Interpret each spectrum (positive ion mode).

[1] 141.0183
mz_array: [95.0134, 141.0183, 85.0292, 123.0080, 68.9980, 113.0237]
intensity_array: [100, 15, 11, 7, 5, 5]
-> The ion is C6H5O4+. Collision energy 27.5.
Fragment ions: m/z 141.0183 precursor; m/z 113.0237 C5H5O3+; m/z 95.0134 C5H3O2+; m/z 85.0292 C4H5O2+; m/z 68.9980 C3HO2+

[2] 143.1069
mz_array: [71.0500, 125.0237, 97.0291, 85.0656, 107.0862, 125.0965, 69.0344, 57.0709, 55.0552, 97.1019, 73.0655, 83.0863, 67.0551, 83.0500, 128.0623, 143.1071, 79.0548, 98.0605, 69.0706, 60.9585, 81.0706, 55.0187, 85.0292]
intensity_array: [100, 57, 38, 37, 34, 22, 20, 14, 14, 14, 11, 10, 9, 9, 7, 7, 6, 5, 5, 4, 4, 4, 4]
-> The ion is C8H15O2+. Collision energy 27.5.
Fragment ions: m/z 143.1071 precursor; m/z 125.0965 C8H13O+; m/z 107.0862 C8H11+; m/z 97.1019 C7H13+; m/z 85.0656 C5H9O+; m/z 85.0292 C4H5O2+; m/z 83.0863 C6H11+; m/z 83.0500 C5H7O+; m/z 81.0706 C6H9+; m/z 79.0548 C6H7+; m/z 73.0655 C4H9O+; m/z 71.0500 C4H7O+; m/z 69.0706 C5H9+; m/z 69.0344 C4H5O+; m/z 67.0551 C5H7+; m/z 57.0709 C4H9+; m/z 55.0552 C4H7+; m/z 55.0187 C3H3O+

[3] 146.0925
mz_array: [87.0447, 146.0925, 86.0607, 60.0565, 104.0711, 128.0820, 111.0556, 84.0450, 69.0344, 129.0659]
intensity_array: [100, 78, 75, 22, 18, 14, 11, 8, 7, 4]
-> C5H11N3O2, seen as [M+H]+. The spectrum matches 4-guanidinobutanoic acid, N=C(N)NCCCC(=O)O (MSI level 2). A positional isomer or stereoisomer could give the same spectrum. Collision energy 27.5.
Fragment ions: m/z 146.0925 precursor; m/z 129.0659 C5H9N2O2+; m/z 128.0820 C5H10N3O+; m/z 111.0556 C5H7N2O+; m/z 104.0711 C4H10NO2+; m/z 87.0447 C4H7O2+ (piece *CCCC(=O)O); m/z 86.0607 C4H8NO+; m/z 69.0344 C4H5O+

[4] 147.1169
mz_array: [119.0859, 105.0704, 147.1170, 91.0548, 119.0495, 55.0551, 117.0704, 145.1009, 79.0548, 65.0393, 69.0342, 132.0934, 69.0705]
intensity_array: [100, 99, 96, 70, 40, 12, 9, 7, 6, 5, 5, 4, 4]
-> The ion is C11H15+. Collision energy 27.5.
Fragment ions: m/z 147.1170 precursor; m/z 119.0859 C9H11+; m/z 117.0704 C9H9+; m/z 105.0704 C8H9+; m/z 91.0548 C7H7+; m/z 79.0548 C6H7+; m/z 69.0705 C5H9+; m/z 65.0393 C5H5+; m/z 55.0551 C4H7+

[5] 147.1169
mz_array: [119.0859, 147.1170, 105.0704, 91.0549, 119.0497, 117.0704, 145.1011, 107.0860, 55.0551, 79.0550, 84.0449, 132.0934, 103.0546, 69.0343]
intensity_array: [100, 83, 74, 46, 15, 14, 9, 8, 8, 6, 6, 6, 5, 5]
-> The ion is C11H15+. Collision energy 27.5.
Fragment ions: m/z 147.1170 precursor; m/z 119.0859 C9H11+; m/z 117.0704 C9H9+; m/z 107.0860 C8H11+; m/z 105.0704 C8H9+; m/z 103.0546 C8H7+; m/z 91.0549 C7H7+; m/z 79.0550 C6H7+; m/z 55.0551 C4H7+

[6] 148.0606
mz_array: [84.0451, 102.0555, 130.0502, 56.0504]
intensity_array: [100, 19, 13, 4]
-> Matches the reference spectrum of glutamic acid. Formula C5H9NO4, ion [M+H]+, structure NC(CCC(=O)O)C(=O)O. Collision energy 27.5.
Fragment ions: m/z 130.0502 C5H8NO3+; m/z 102.0555 C4H8NO2+; m/z 84.0451 C4H6NO+; m/z 56.0504 C3H6N+

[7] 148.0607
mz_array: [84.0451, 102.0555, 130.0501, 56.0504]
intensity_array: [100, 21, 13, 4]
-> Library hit: glutamic acid; C5H9NO4; [M+H]+; NC(CCC(=O)O)C(=O)O. Collision energy 27.5.
Fragment ions: m/z 130.0501 C5H8NO3+; m/z 102.0555 C4H8NO2+; m/z 84.0451 C4H6NO+; m/z 56.0504 C3H6N+

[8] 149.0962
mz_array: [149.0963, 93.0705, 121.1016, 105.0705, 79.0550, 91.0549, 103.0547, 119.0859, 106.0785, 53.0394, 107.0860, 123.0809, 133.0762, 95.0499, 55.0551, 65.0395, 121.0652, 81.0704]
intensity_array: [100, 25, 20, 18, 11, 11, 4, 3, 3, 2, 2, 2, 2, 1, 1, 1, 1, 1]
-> Likely formula C10H12O ([M+H]+, ion C10H13O+). Collision energy 27.5.
Chance of each structure for C10H12O [M+H]+: Mesitaldehyde, Cc1cc(C)c(C=O)c(C)c1: 0.11; Cuminaldehyde, CC(C)c1ccc(C=O)cc1: 0.03; 2,4,5-trimethylbenzaldehyde, Cc1cc(C)c(C=O)cc1C: 0.03; not listed: 0.83
Fragment ions: m/z 149.0963 precursor; m/z 123.0809 C8H11O+; m/z 121.1016 C9H13+; m/z 121.0652 C8H9O+; m/z 119.0859 C9H11+; m/z 107.0860 C8H11+; m/z 106.0785 C8H10+•; m/z 105.0705 C8H9+; m/z 103.0547 C8H7+; m/z 95.0499 C6H7O+; m/z 93.0705 C7H9+; m/z 91.0549 C7H7+; m/z 81.0704 C6H9+; m/z 79.0550 C6H7+; m/z 65.0395 C5H5+; m/z 55.0551 C4H7+; m/z 53.0394 C4H5+

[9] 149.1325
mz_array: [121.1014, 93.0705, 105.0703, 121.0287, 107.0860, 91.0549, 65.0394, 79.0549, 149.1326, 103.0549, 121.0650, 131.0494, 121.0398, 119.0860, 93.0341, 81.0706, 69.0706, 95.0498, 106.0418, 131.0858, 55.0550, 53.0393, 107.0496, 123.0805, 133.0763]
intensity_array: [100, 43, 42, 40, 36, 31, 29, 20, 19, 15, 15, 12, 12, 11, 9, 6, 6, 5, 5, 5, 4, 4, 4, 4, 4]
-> The ion is C11H17+. Collision energy 27.5.
Fragment ions: m/z 149.1326 precursor; m/z 121.1014 C9H13+; m/z 119.0860 C9H11+; m/z 107.0860 C8H11+; m/z 105.0703 C8H9+; m/z 93.0705 C7H9+; m/z 91.0549 C7H7+; m/z 81.0706 C6H9+; m/z 79.0549 C6H7+; m/z 69.0706 C5H9+; m/z 65.0394 C5H5+; m/z 55.0550 C4H7+; m/z 53.0393 C4H5+

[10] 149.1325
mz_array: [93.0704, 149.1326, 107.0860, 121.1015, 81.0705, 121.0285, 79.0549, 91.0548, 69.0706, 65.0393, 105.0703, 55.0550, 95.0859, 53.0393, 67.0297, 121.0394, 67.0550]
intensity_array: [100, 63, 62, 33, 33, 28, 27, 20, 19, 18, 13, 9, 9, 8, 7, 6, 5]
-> The ion is C11H17+. Collision energy 27.5.
Fragment ions: m/z 149.1326 precursor; m/z 121.1015 C9H13+; m/z 107.0860 C8H11+; m/z 105.0703 C8H9+; m/z 95.0859 C7H11+; m/z 93.0704 C7H9+; m/z 91.0548 C7H7+; m/z 81.0705 C6H9+; m/z 79.0549 C6H7+; m/z 69.0706 C5H9+; m/z 67.0550 C5H7+; m/z 65.0393 C5H5+; m/z 55.0550 C4H7+; m/z 53.0393 C4H5+

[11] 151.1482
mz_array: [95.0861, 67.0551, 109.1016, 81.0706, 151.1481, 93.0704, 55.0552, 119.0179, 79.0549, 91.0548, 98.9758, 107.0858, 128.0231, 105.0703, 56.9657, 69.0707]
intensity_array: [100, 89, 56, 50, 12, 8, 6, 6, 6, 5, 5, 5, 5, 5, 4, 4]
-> The ion is C11H19+. Collision energy 27.5.
Fragment ions: m/z 151.1481 precursor; m/z 109.1016 C8H13+; m/z 107.0858 C8H11+; m/z 95.0861 C7H11+; m/z 93.0704 C7H9+; m/z 81.0706 C6H9+; m/z 79.0549 C6H7+; m/z 69.0707 C5H9+; m/z 67.0551 C5H7+; m/z 55.0552 C4H7+

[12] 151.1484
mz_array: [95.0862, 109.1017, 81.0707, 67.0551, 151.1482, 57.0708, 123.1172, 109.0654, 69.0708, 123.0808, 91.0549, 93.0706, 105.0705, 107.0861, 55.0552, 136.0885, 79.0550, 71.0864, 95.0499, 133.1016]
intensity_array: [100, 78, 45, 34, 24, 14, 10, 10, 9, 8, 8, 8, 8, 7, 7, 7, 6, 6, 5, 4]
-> The ion is C11H19+. Collision energy 27.5.
Fragment ions: m/z 151.1482 precursor; m/z 123.1172 C9H15+; m/z 109.1017 C8H13+; m/z 107.0861 C8H11+; m/z 95.0862 C7H11+; m/z 93.0706 C7H9+; m/z 81.0707 C6H9+; m/z 79.0550 C6H7+; m/z 71.0864 C5H11+; m/z 69.0708 C5H9+; m/z 67.0551 C5H7+; m/z 57.0708 C4H9+; m/z 55.0552 C4H7+

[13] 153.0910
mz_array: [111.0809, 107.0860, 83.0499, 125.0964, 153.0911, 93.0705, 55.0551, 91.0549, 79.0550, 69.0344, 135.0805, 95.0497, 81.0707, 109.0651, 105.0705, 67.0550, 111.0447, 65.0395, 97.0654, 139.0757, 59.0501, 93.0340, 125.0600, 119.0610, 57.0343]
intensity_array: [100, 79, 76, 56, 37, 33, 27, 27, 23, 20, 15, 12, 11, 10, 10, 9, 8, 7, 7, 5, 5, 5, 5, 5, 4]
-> The ion is C9H13O2+. Collision energy 27.5.
Fragment ions: m/z 153.0911 precursor; m/z 139.0757 C8H11O2+; m/z 135.0805 C9H11O+; m/z 125.0964 C8H13O+; m/z 125.0600 C7H9O2+; m/z 111.0809 C7H11O+; m/z 111.0447 C6H7O2+; m/z 109.0651 C7H9O+; m/z 107.0860 C8H11+; m/z 105.0705 C8H9+; m/z 97.0654 C6H9O+; m/z 95.0497 C6H7O+; m/z 93.0705 C7H9+; m/z 93.0340 C6H5O+; m/z 91.0549 C7H7+; m/z 83.0499 C5H7O+; m/z 81.0707 C6H9+; m/z 79.0550 C6H7+; m/z 69.0344 C4H5O+; m/z 67.0550 C5H7+; m/z 65.0395 C5H5+; m/z 59.0501 C3H7O+; m/z 57.0343 C3H5O+; m/z 55.0551 C4H7+

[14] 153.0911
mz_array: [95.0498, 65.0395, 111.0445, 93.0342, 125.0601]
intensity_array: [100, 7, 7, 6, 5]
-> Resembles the [M+H]+ spectrum of 2-Propylphenol (CCCc1ccccc1O, m/z 137.0961); the precursor differs by +O. 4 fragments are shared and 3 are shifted. That gives C9H12O2 ([M+H]+). Suggests an extra oxygen (hydroxylated or oxidized form). The link is tentative. Collision energy 27.5.
Fragment ions: m/z 125.0601 C7H9O2+; m/z 111.0445 C6H7O2+; m/z 95.0498 C6H7O+; m/z 93.0342 C6H5O+

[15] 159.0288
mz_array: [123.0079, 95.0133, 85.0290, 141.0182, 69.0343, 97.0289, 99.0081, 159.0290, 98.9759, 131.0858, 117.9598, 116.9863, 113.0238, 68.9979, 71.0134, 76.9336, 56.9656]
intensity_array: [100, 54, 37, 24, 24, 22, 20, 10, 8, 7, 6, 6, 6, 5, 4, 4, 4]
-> The ion is C6H7O5+. Collision energy 27.5.
Fragment ions: m/z 159.0290 precursor; m/z 141.0182 C6H5O4+; m/z 113.0238 C5H5O3+; m/z 99.0081 C4H3O3+; m/z 97.0289 C5H5O2+; m/z 95.0133 C5H3O2+; m/z 85.0290 C4H5O2+; m/z 71.0134 C3H3O2+; m/z 69.0343 C4H5O+; m/z 68.9979 C3HO2+

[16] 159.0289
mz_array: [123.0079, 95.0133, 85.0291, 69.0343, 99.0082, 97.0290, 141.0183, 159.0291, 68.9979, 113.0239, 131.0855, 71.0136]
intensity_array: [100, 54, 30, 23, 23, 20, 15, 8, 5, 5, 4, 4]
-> The ion is C6H7O5+. Collision energy 27.5.
Fragment ions: m/z 159.0291 precursor; m/z 141.0183 C6H5O4+; m/z 113.0239 C5H5O3+; m/z 99.0082 C4H3O3+; m/z 97.0290 C5H5O2+; m/z 95.0133 C5H3O2+; m/z 85.0291 C4H5O2+; m/z 71.0136 C3H3O2+; m/z 69.0343 C4H5O+; m/z 68.9979 C3HO2+

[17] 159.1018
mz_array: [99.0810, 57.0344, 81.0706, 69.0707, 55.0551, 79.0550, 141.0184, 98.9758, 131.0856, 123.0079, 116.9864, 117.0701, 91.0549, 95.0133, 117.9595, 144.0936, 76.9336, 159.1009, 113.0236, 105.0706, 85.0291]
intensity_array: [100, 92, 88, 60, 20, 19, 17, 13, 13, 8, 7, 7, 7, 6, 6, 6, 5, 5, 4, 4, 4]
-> The ion is C8H15O3+. Collision energy 27.5.
Fragment ions: m/z 159.1009 precursor; m/z 105.0706 C8H9+; m/z 99.0810 C6H11O+; m/z 91.0549 C7H7+; m/z 85.0291 C4H5O2+; m/z 81.0706 C6H9+; m/z 79.0550 C6H7+; m/z 69.0707 C5H9+; m/z 57.0344 C3H5O+; m/z 55.0551 C4H7+

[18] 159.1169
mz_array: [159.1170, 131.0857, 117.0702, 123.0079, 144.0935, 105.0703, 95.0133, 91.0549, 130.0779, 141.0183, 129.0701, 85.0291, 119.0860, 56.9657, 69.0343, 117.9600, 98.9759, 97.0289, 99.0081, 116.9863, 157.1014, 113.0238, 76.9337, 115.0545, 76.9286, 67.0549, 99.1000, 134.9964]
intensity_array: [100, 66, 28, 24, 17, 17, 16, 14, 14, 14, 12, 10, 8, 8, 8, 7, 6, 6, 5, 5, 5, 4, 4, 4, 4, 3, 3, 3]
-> The ion is C12H15+. Collision energy 27.5.
Fragment ions: m/z 159.1170 precursor; m/z 144.0935 C11H12+•; m/z 131.0857 C10H11+; m/z 130.0779 C10H10+•; m/z 129.0701 C10H9+; m/z 119.0860 C9H11+; m/z 117.0702 C9H9+; m/z 115.0545 C9H7+; m/z 105.0703 C8H9+; m/z 91.0549 C7H7+; m/z 67.0549 C5H7+

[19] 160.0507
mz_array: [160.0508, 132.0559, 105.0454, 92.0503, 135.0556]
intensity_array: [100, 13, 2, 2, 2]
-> Likely formula C8H5N3O ([M+H]+, ion C8H6N3O+). Collision energy 27.5.
Chance of each structure for C8H5N3O [M+H]+: 2-isocyanato-1H-benzimidazole, O=C=Nc1nc2ccccc2[nH]1: 0.45; N=C1N=c2ccccc2=NC1=O (in silico): 0.07; 2-oxo-3H-benzimidazole-1-carbonitrile, N#Cn1c(=O)[nH]c2ccccc21: 0.03; not listed: 0.45
Fragment ions: m/z 160.0508 precursor; m/z 132.0559 C7H6N3+; m/z 105.0454 C6H5N2+; m/z 92.0503 C6H6N+

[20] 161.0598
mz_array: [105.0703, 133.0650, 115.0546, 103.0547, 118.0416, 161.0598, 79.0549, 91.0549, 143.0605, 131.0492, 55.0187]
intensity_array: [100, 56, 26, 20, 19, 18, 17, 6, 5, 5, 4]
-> The ion is C10H9O2+. Collision energy 27.5.
Chance of each structure for C10H8O2 [M+H]+: Viburtinal, Cc1cocc2c(C=O)ccc1-2: 0.09; 3-methyl-1-benzofuran-7-carbaldehyde, Cc1coc2c(C=O)cccc12: 0.04; not listed: 0.87
Fragment ions: m/z 161.0598 precursor; m/z 133.0650 C9H9O+; m/z 131.0492 C9H7O+; m/z 118.0416 C8H6O+•; m/z 115.0546 C9H7+; m/z 105.0703 C8H9+; m/z 103.0547 C8H7+; m/z 91.0549 C7H7+; m/z 79.0549 C6H7+; m/z 55.0187 C3H3O+

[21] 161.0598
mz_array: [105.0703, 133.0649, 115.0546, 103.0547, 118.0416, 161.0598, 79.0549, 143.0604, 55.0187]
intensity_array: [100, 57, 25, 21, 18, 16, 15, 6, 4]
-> The ion is C10H9O2+. Collision energy 27.5.
Chance of each structure for C10H8O2 [M+H]+: Viburtinal, Cc1cocc2c(C=O)ccc1-2: 0.09; 3-methyl-1-benzofuran-7-carbaldehyde, Cc1coc2c(C=O)cccc12: 0.04; not listed: 0.87
Fragment ions: m/z 161.0598 precursor; m/z 133.0649 C9H9O+; m/z 118.0416 C8H6O+•; m/z 115.0546 C9H7+; m/z 105.0703 C8H9+; m/z 103.0547 C8H7+; m/z 79.0549 C6H7+; m/z 55.0187 C3H3O+

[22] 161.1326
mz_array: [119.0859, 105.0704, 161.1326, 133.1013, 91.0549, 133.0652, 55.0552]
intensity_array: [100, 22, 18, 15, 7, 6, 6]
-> The ion is C12H17+. Collision energy 27.5.
Fragment ions: m/z 161.1326 precursor; m/z 133.1013 C10H13+; m/z 119.0859 C9H11+; m/z 105.0704 C8H9+; m/z 91.0549 C7H7+; m/z 55.0552 C4H7+

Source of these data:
Species named by the depositors: Camellia sinensis
Acquired on: Q Exactive
Data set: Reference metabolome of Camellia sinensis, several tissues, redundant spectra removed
